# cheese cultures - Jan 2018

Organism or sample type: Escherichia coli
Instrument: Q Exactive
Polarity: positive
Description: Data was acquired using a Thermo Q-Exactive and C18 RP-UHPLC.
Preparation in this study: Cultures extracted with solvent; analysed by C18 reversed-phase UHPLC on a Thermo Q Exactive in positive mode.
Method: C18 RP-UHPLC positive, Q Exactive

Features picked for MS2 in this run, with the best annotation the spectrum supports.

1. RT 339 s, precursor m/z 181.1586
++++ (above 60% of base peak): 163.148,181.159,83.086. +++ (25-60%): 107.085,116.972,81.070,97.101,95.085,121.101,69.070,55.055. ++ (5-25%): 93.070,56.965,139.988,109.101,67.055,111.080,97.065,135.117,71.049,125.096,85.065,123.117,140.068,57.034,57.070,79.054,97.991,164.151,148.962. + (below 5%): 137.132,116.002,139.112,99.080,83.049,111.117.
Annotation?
Composition C12H21O+; not identified further.
Peak formulas, by exact mass: 55.055 C4H7+ | 57.034 C3H5O+ | 57.070 C4H9+ | 67.055 C5H7+ | 69.070 C5H9+ | 71.049 C4H7O+ | 79.054 C6H7+ | 81.070 C6H9+ | 83.049 C5H7O+ (loss of C7H14) | 83.086 C6H11+ (loss of C6H10O) | 85.065 C5H9O+ (loss of C7H12) | 93.070 C7H9+ (loss of C5H12O) | 95.085 C7H11+ (loss of C5H10O) | 97.065 C6H9O+ (loss of C6H12) | 97.101 C7H13+ (loss of C5H8O) | 99.080 C6H11O+ (loss of C6H10) | 107.085 C8H11+ (loss of C4H10O) | 109.101 C8H13+ (loss of C4H8O) | 111.080 C7H11O+ (loss of C5H10) | 111.117 C8H15+ (loss of C4H6O) | 121.101 C9H13+ (loss of C3H8O) | 123.117 C9H15+ (loss of C3H6O) | 125.096 C8H13O+ (loss of C4H8) | 135.117 C10H15+ (loss of C2H6O) | 137.132 C10H17+ (loss of C2H4O) | 139.112 C9H15O+ (loss of C3H6) | 163.148 C12H19+ (loss of H2O) | 181.159 precursor

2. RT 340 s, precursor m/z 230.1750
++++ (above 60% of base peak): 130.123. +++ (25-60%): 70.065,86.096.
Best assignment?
Ion C12H24NO3+, likely [M+H]+ of C12H23NO3; structure open. Class: Carboxylic acids and derivatives.
Peak formulas, by exact mass: 70.065 C4H8N+ | 86.096 C5H12N+ | 130.123 C7H16NO+

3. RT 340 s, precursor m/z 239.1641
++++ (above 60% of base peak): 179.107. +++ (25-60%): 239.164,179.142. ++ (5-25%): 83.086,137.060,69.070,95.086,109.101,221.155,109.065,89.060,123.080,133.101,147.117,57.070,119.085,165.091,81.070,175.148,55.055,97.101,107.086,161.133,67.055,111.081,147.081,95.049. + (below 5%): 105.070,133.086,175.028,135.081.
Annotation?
Composition C14H23O3+; not identified further.
Peak formulas, by exact mass: 55.055 C4H7+ | 57.070 C4H9+ | 67.055 C5H7+ | 69.070 C5H9+ | 81.070 C6H9+ | 83.086 C6H11+ | 95.049 C6H7O+ | 95.086 C7H11+ | 97.101 C7H13+ | 105.070 C8H9+ | 107.086 C8H11+ | 109.065 C7H9O+ | 109.101 C8H13+ | 111.081 C7H11O+ | 119.085 C9H11+ | 123.080 C8H11O+ | 133.101 C10H13+ | 135.081 C9H11O+ | 137.060 C8H9O2+ | 147.117 C11H15+ (loss of C3H8O3) | 161.133 C12H17+ (loss of C2H6O3) | 165.091 C10H13O2+ (loss of C4H10O) | 175.148 C13H19+ (loss of CH2O2 + H2O) | 179.107 C11H15O2+ (loss of C3H8O) | 179.142 C12H19O+ (loss of C2H4O2) | 239.164 precursor
